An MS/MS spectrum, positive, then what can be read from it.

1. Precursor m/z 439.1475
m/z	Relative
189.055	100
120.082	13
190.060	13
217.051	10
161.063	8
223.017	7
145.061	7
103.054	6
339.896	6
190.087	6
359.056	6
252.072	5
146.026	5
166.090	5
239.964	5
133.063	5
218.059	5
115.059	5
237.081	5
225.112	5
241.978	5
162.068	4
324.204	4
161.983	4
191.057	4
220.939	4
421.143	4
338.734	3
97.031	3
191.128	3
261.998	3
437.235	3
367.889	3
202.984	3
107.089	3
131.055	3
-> Peaks explained: 189.055 C11H9O3+, 120.082 C8H10N+. [M+H]+ of C23H22N2O7; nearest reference c1(CC(=O)NCC(=O)NC(Cc2ccccc2)C(=O)O)c(C)c2ccc(O)cc2oc1=O, or a close isomer. Belongs to Organic acids and derivatives / Carboxylic acids and derivatives. Eluted at 3.9 min.

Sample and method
Mass spectrometer: maXis
Run details: run type: standard; method: Bruker maXis qTOF, positive ESI, C18 reversed phase LC-MS/MS; material: natural product library compound MLS000728624
Dataset: NIH Natural Products Library
